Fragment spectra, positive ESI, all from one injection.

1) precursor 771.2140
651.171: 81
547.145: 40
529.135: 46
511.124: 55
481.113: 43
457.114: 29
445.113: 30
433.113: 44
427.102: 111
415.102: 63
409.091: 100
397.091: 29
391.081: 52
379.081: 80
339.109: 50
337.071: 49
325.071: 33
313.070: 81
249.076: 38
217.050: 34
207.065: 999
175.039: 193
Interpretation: Composition C37H39O18+; not identified further. Likely class: Flavonoids. (p = 1.00). RT = 5.0 min.
Peak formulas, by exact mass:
- 651.171 C33H31O14+
- 529.135 C26H25O12+
- 511.124 C26H23O11+
- 481.113 C25H21O10+
- 433.113 C21H21O10+
- 427.102 C22H19O9+
- 415.102 C21H19O9+
- 409.091 C22H17O8+
- 391.081 C22H15O7+
- 379.081 C21H15O7+
- 339.109 C16H19O8+
- 337.071 C19H13O6+
- 313.070 C17H13O6+
- 207.065 C11H11O4+
- 175.039 C10H7O3+

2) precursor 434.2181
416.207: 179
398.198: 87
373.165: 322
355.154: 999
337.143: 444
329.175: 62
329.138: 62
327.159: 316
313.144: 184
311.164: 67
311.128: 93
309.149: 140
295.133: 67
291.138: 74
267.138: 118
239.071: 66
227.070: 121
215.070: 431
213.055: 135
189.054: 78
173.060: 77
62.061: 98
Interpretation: Composition C23H32NO7+; not identified further. (p = 0.99). RT = 5.1 min.
Peak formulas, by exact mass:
- 416.207 C23H30NO6+
- 398.198 C23H28NO5+
- 373.165 C21H25O6+
- 355.154 C21H23O5+
- 337.143 C21H21O4+
- 329.175 C20H25O4+
- 329.138 C19H21O5+
- 327.159 C20H23O4+
- 313.144 C19H21O4+
- 311.164 C20H23O3+
- 309.149 C20H21O3+
- 291.138 C20H19O2+
- 267.138 C18H19O2+
- 227.070 C14H11O3+
- 215.070 C13H11O3+
- 213.055 C13H9O3+
- 189.054 C11H9O3+
- 173.060 C11H9O2+
- 62.061 C2H8NO+

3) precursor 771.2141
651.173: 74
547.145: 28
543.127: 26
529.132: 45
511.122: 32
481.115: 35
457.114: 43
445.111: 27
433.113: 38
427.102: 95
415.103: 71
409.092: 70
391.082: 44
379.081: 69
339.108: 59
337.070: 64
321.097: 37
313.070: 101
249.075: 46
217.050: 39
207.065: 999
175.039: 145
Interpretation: Composition C37H39O18+; not identified further. (p = 1.00). RT = 5.0 min.
Peak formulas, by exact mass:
- 651.173 C33H31O14+
- 457.114 C23H21O10+
- 427.102 C22H19O9+
- 415.103 C21H19O9+
- 409.092 C22H17O8+
- 391.082 C22H15O7+
- 379.081 C21H15O7+
- 339.108 C16H19O8+
- 337.070 C19H13O6+
- 313.070 C17H13O6+
- 249.075 C13H13O5+
- 207.065 C11H11O4+
- 175.039 C10H7O3+

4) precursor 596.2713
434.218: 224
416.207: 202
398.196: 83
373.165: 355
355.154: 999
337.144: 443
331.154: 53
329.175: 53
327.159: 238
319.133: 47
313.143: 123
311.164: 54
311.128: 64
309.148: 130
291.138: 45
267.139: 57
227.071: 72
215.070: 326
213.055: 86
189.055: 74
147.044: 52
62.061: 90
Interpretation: Composition C29H42NO12+; not identified further. (p = 0.93). RT = 5.1 min.
Peak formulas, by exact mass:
- 434.218 C23H32NO7+
- 416.207 C23H30NO6+
- 398.196 C23H28NO5+
- 373.165 C21H25O6+
- 355.154 C21H23O5+
- 331.154 C19H23O5+
- 329.175 C20H25O4+
- 327.159 C20H23O4+
- 319.133 C21H19O3+
- 313.143 C19H21O4+
- 311.164 C20H23O3+
- 311.128 C19H19O4+
- 309.148 C20H21O3+
- 291.138 C20H19O2+
- 267.139 C18H19O2+
- 227.071 C14H11O3+
- 215.070 C13H11O3+
- 213.055 C13H9O3+
- 189.055 C11H9O3+
- 147.044 C9H7O2+
- 62.061 C2H8NO+

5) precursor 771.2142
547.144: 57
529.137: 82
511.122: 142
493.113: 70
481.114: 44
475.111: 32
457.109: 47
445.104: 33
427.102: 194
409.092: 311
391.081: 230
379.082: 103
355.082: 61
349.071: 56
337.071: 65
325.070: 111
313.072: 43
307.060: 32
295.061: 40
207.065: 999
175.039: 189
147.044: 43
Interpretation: Composition C37H39O18+; not identified further. (p = 1.00). RT = 5.1 min.
Peak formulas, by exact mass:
- 547.144 C26H27O13+
- 529.137 C26H25O12+
- 511.122 C26H23O11+
- 493.113 C26H21O10+
- 481.114 C25H21O10+
- 427.102 C22H19O9+
- 409.092 C22H17O8+
- 391.081 C22H15O7+
- 379.082 C21H15O7+
- 355.082 C19H15O7+
- 349.071 C20H13O6+
- 337.071 C19H13O6+
- 325.070 C18H13O6+
- 313.072 C17H13O6+
- 295.061 C17H11O5+
- 207.065 C11H11O4+
- 175.039 C10H7O3+
- 147.044 C9H7O2+

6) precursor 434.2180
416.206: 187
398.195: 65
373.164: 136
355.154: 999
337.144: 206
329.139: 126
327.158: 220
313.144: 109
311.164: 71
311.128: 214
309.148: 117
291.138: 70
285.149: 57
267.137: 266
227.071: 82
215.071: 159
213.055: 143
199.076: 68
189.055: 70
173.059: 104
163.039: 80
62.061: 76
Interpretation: Tentative composition C23H32NO7+. (p = 0.79). RT = 5.1 min.
Peak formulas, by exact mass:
- 416.206 C23H30NO6+
- 398.195 C23H28NO5+
- 373.164 C21H25O6+
- 355.154 C21H23O5+
- 337.144 C21H21O4+
- 329.139 C19H21O5+
- 327.158 C20H23O4+
- 313.144 C19H21O4+
- 311.164 C20H23O3+
- 291.138 C20H19O2+
- 285.149 C18H21O3+
- 267.137 C18H19O2+
- 227.071 C14H11O3+
- 215.071 C13H11O3+
- 213.055 C13H9O3+
- 199.076 C13H11O2+
- 189.055 C11H9O3+
- 173.059 C11H9O2+
- 163.039 C9H7O3+
- 62.061 C2H8NO+

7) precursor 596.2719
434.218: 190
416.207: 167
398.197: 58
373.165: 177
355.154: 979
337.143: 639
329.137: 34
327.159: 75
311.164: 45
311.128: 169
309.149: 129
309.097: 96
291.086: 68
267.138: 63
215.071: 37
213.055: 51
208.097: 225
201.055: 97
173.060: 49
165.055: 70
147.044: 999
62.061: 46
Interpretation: Composition C29H42NO12+; not identified further. (p = 0.93). RT = 5.1 min.
Peak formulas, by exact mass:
- 434.218 C23H32NO7+
- 416.207 C23H30NO6+
- 398.197 C23H28NO5+
- 373.165 C21H25O6+
- 355.154 C21H23O5+
- 327.159 C20H23O4+
- 311.164 C20H23O3+
- 311.128 C19H19O4+
- 309.149 C20H21O3+
- 309.097 C15H17O7+
- 291.086 C15H15O6+
- 267.138 C18H19O2+
- 213.055 C13H9O3+
- 208.097 C11H14NO3+
- 201.055 C12H9O3+
- 173.060 C11H9O2+
- 165.055 C9H9O3+
- 147.044 C9H7O2+
- 62.061 C2H8NO+

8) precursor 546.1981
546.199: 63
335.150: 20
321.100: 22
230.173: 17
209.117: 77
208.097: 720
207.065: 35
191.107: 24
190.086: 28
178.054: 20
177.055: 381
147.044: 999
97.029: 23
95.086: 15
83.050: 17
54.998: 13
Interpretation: Composition C27H32NO11+; not identified further. Likely class: Cinnamic acids and derivatives. (p = 0.99). RT = 5.0 min.
Peak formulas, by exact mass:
- 546.199 C27H32NO11+ (precursor)
- 209.117 C12H17O3+
- 208.097 C11H14NO3+
- 177.055 C10H9O3+
- 147.044 C9H7O2+

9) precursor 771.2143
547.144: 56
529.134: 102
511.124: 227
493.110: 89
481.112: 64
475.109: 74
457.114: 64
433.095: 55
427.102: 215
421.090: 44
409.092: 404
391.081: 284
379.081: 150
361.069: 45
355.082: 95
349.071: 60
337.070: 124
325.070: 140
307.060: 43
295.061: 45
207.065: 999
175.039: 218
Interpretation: Composition C37H39O18+; not identified further. (p = 1.00). RT = 5.1 min.
Peak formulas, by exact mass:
- 547.144 C26H27O13+
- 529.134 C26H25O12+
- 511.124 C26H23O11+
- 481.112 C25H21O10+
- 475.109 C19H23O14+
- 457.114 C23H21O10+
- 427.102 C22H19O9+
- 409.092 C22H17O8+
- 391.081 C22H15O7+
- 379.081 C21H15O7+
- 355.082 C19H15O7+
- 349.071 C20H13O6+
- 337.070 C19H13O6+
- 325.070 C18H13O6+
- 307.060 C18H11O5+
- 295.061 C17H11O5+
- 207.065 C11H11O4+
- 175.039 C10H7O3+

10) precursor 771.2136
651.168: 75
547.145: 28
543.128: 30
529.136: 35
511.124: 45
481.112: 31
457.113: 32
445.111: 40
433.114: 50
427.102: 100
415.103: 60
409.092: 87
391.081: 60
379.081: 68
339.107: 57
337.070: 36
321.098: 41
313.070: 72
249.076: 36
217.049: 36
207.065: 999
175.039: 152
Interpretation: Composition C37H39O18+; not identified further. (p = 1.00). RT = 5.0 min.
Peak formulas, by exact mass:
- 511.124 C26H23O11+
- 433.114 C21H21O10+
- 427.102 C22H19O9+
- 415.103 C21H19O9+
- 409.092 C22H17O8+
- 391.081 C22H15O7+
- 379.081 C21H15O7+
- 339.107 C16H19O8+
- 321.098 C16H17O7+
- 313.070 C17H13O6+
- 207.065 C11H11O4+
- 175.039 C10H7O3+

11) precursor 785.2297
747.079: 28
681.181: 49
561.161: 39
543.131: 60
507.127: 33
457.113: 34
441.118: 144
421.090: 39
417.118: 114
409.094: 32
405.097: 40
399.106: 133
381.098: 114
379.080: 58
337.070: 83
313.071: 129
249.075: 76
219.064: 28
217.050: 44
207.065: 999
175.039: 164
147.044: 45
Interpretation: Likely formula C38H40O18 ([M+H]+, ion C38H41O18+). (p = 0.97). RT = 5.1 min.
Peak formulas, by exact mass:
- 681.181 C34H33O15+
- 543.131 C30H23O10+
- 441.118 C23H21O9+
- 417.118 C21H21O9+
- 405.097 C23H17O7+
- 381.098 C21H17O7+
- 337.070 C19H13O6+
- 313.071 C17H13O6+
- 249.075 C13H13O5+
- 217.050 C12H9O4+
- 207.065 C11H11O4+
- 175.039 C10H7O3+
- 147.044 C9H7O2+

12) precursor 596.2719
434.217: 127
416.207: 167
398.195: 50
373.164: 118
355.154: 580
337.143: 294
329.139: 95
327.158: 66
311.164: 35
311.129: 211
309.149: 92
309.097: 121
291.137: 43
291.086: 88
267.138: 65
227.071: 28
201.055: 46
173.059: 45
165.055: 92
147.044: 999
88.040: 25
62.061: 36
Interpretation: Composition C29H42NO12+; not identified further. (p = 0.93). RT = 5.0 min.
Peak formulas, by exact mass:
- 434.217 C23H32NO7+
- 416.207 C23H30NO6+
- 373.164 C21H25O6+
- 355.154 C21H23O5+
- 329.139 C19H21O5+
- 311.129 C19H19O4+
- 309.149 C20H21O3+
- 309.097 C15H17O7+
- 291.086 C15H15O6+
- 267.138 C18H19O2+
- 201.055 C12H9O3+
- 173.059 C11H9O2+
- 165.055 C9H9O3+
- 147.044 C9H7O2+

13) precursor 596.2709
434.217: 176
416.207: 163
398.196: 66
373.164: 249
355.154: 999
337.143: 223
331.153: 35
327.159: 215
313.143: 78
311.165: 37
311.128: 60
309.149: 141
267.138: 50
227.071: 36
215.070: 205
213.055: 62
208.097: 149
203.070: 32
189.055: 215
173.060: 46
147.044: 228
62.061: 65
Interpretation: Composition C29H42NO12+; not identified further. (p = 0.93). RT = 5.1 min.
Peak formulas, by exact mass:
- 434.217 C23H32NO7+
- 416.207 C23H30NO6+
- 398.196 C23H28NO5+
- 373.164 C21H25O6+
- 355.154 C21H23O5+
- 327.159 C20H23O4+
- 313.143 C19H21O4+
- 311.128 C19H19O4+
- 309.149 C20H21O3+
- 267.138 C18H19O2+
- 215.070 C13H11O3+
- 213.055 C13H9O3+
- 208.097 C11H14NO3+
- 189.055 C11H9O3+
- 173.060 C11H9O2+
- 147.044 C9H7O2+
- 62.061 C2H8NO+

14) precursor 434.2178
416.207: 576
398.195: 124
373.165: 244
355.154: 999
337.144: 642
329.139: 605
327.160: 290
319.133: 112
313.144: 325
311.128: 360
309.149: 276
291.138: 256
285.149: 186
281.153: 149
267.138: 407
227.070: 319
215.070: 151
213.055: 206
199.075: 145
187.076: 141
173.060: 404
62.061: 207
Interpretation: Composition C23H32NO7+; not identified further. (p = 0.99). RT = 5.0 min.
Peak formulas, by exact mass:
- 416.207 C23H30NO6+
- 373.165 C21H25O6+
- 355.154 C21H23O5+
- 337.144 C21H21O4+
- 329.139 C19H21O5+
- 327.160 C20H23O4+
- 319.133 C21H19O3+
- 313.144 C19H21O4+
- 309.149 C20H21O3+
- 291.138 C20H19O2+
- 285.149 C18H21O3+
- 281.153 C19H21O2+
- 267.138 C18H19O2+
- 227.070 C14H11O3+
- 215.070 C13H11O3+
- 213.055 C13H9O3+
- 199.075 C13H11O2+
- 187.076 C12H11O2+
- 173.060 C11H9O2+
- 62.061 C2H8NO+

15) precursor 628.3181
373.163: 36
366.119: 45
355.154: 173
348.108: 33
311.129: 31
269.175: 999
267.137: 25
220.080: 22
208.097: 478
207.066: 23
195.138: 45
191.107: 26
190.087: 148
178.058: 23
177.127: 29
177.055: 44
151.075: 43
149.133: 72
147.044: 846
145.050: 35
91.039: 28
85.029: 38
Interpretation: Composition C27H50NO15+; not identified further. (p = 0.96). RT = 5.1 min.
Peak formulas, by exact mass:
- 269.175 C15H25O4+
- 208.097 C11H14NO3+
- 195.138 C12H19O2+
- 190.087 C11H12NO2+
- 177.055 C10H9O3+
- 151.075 C9H11O2+
- 149.133 C11H17+
- 147.044 C9H7O2+

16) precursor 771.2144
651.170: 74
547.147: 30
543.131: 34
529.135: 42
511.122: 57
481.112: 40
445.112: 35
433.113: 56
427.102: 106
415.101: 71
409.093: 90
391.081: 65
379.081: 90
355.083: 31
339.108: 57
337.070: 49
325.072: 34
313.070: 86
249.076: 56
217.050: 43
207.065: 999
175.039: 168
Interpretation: Composition C37H39O18+; not identified further. (p = 1.00). RT = 5.1 min.
Peak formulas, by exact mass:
- 651.170 C33H31O14+
- 529.135 C26H25O12+
- 511.122 C26H23O11+
- 433.113 C21H21O10+
- 427.102 C22H19O9+
- 409.093 C22H17O8+
- 391.081 C22H15O7+
- 379.081 C21H15O7+
- 339.108 C16H19O8+
- 337.070 C19H13O6+
- 313.070 C17H13O6+
- 249.076 C13H13O5+
- 217.050 C12H9O4+
- 207.065 C11H11O4+
- 175.039 C10H7O3+

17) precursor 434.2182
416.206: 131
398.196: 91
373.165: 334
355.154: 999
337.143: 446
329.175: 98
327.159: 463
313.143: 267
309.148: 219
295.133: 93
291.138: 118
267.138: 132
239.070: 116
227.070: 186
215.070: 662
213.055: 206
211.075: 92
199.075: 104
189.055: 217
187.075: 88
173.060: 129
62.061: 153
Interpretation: Composition C23H32NO7+; not identified further. (p = 0.99). RT = 5.1 min.
Peak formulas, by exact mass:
- 416.206 C23H30NO6+
- 398.196 C23H28NO5+
- 373.165 C21H25O6+
- 355.154 C21H23O5+
- 337.143 C21H21O4+
- 329.175 C20H25O4+
- 327.159 C20H23O4+
- 313.143 C19H21O4+
- 309.148 C20H21O3+
- 291.138 C20H19O2+
- 267.138 C18H19O2+
- 227.070 C14H11O3+
- 215.070 C13H11O3+
- 213.055 C13H9O3+
- 211.075 C14H11O2+
- 199.075 C13H11O2+
- 189.055 C11H9O3+
- 187.075 C12H11O2+
- 173.060 C11H9O2+
- 62.061 C2H8NO+

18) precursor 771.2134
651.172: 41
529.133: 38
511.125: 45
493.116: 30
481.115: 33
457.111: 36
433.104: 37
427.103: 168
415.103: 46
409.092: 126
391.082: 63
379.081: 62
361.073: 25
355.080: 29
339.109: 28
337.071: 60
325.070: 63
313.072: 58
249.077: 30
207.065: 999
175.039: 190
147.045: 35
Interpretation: Composition C37H39O18+; not identified further. (p = 1.00). RT = 5.2 min.
Peak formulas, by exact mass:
- 651.172 C33H31O14+
- 511.125 C26H23O11+
- 427.103 C22H19O9+
- 415.103 C21H19O9+
- 409.092 C22H17O8+
- 391.082 C22H15O7+
- 379.081 C21H15O7+
- 337.071 C19H13O6+
- 325.070 C18H13O6+
- 313.072 C17H13O6+
- 207.065 C11H11O4+
- 175.039 C10H7O3+

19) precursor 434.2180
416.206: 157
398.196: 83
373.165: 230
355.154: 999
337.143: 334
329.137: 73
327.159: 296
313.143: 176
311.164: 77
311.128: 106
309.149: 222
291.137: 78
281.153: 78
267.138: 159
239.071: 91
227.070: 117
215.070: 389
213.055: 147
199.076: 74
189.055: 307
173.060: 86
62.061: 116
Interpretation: Composition C23H32NO7+; not identified further. (p = 0.99). RT = 5.1 min.
Peak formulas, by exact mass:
- 416.206 C23H30NO6+
- 398.196 C23H28NO5+
- 373.165 C21H25O6+
- 355.154 C21H23O5+
- 337.143 C21H21O4+
- 329.137 C19H21O5+
- 327.159 C20H23O4+
- 313.143 C19H21O4+
- 311.164 C20H23O3+
- 309.149 C20H21O3+
- 291.137 C20H19O2+
- 281.153 C19H21O2+
- 267.138 C18H19O2+
- 227.070 C14H11O3+
- 215.070 C13H11O3+
- 213.055 C13H9O3+
- 199.076 C13H11O2+
- 189.055 C11H9O3+
- 173.060 C11H9O2+
- 62.061 C2H8NO+

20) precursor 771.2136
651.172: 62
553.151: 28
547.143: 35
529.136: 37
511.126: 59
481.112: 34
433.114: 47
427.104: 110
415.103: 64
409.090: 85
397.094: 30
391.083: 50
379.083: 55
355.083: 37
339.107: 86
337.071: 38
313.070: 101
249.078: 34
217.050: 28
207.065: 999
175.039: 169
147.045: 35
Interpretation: Composition C37H39O18+; not identified further. Likely class: Flavonoids. (p = 1.00). RT = 5.0 min.
Peak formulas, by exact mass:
- 651.172 C33H31O14+
- 511.126 C26H23O11+
- 433.114 C21H21O10+
- 427.104 C22H19O9+
- 415.103 C21H19O9+
- 391.083 C22H15O7+
- 379.083 C21H15O7+
- 339.107 C16H19O8+
- 313.070 C17H13O6+
- 207.065 C11H11O4+
- 175.039 C10H7O3+

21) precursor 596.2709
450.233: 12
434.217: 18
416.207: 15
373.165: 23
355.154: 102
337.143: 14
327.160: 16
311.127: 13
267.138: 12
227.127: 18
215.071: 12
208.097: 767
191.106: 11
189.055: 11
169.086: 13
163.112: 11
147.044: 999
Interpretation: Composition C29H42NO12+; not identified further. (p = 0.97). RT = 5.1 min.
Peak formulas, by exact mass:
- 355.154 C21H23O5+
- 208.097 C11H14NO3+
- 147.044 C9H7O2+

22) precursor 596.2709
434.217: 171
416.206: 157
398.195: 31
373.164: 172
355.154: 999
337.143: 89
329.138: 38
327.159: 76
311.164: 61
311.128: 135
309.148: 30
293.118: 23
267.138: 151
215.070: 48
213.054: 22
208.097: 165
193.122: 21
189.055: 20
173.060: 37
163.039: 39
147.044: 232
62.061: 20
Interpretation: Composition C29H42NO12+; not identified further. (p = 0.93). RT = 5.2 min.
Peak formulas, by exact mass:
- 434.217 C23H32NO7+
- 416.206 C23H30NO6+
- 373.164 C21H25O6+
- 355.154 C21H23O5+
- 327.159 C20H23O4+
- 311.164 C20H23O3+
- 311.128 C19H19O4+
- 267.138 C18H19O2+
- 215.070 C13H11O3+
- 208.097 C11H14NO3+
- 147.044 C9H7O2+

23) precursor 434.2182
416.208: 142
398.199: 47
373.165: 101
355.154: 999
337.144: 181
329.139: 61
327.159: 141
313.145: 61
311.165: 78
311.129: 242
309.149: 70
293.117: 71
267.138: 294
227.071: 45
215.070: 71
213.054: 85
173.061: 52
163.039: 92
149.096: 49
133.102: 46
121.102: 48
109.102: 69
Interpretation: Tentative composition C23H32NO7+. (p = 0.79). RT = 5.2 min.
Peak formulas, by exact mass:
- 416.208 C23H30NO6+
- 373.165 C21H25O6+
- 355.154 C21H23O5+
- 337.144 C21H21O4+
- 329.139 C19H21O5+
- 327.159 C20H23O4+
- 313.145 C19H21O4+
- 311.165 C20H23O3+
- 309.149 C20H21O3+
- 267.138 C18H19O2+
- 227.071 C14H11O3+
- 215.070 C13H11O3+
- 213.054 C13H9O3+
- 173.061 C11H9O2+
- 163.039 C9H7O3+
- 149.096 C10H13O+
- 133.102 C10H13+
- 121.102 C9H13+
- 109.102 C8H13+

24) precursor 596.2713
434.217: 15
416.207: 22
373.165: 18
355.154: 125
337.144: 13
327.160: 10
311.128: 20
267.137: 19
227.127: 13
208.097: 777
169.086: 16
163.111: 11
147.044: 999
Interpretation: Composition C29H42NO12+; not identified further. (p = 0.97). RT = 5.1 min.
Peak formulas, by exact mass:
- 355.154 C21H23O5+
- 208.097 C11H14NO3+
- 147.044 C9H7O2+

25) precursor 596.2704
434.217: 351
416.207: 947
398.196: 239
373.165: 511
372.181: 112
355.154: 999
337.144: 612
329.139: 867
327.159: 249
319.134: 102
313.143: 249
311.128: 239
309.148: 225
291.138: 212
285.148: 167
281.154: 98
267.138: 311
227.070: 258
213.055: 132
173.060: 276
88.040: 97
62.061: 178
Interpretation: Composition C29H42NO12+; not identified further. (p = 0.93). RT = 5.0 min.
Peak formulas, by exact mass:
- 434.217 C23H32NO7+
- 416.207 C23H30NO6+
- 398.196 C23H28NO5+
- 373.165 C21H25O6+
- 372.181 C21H26NO5+
- 355.154 C21H23O5+
- 329.139 C19H21O5+
- 327.159 C20H23O4+
- 319.134 C21H19O3+
- 313.143 C19H21O4+
- 311.128 C19H19O4+
- 309.148 C20H21O3+
- 291.138 C20H19O2+
- 285.148 C18H21O3+
- 281.154 C19H21O2+
- 267.138 C18H19O2+
- 227.070 C14H11O3+
- 213.055 C13H9O3+
- 173.060 C11H9O2+
- 88.040 C3H6NO2+
- 62.061 C2H8NO+

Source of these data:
Organism: Pachystachys lutea
Acquired on: Orbitrap Fusion
Study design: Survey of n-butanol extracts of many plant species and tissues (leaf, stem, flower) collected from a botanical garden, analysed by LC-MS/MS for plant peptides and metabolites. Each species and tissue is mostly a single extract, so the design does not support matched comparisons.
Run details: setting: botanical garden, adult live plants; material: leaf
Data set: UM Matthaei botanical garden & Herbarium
Tags: Plant peptides
Accession: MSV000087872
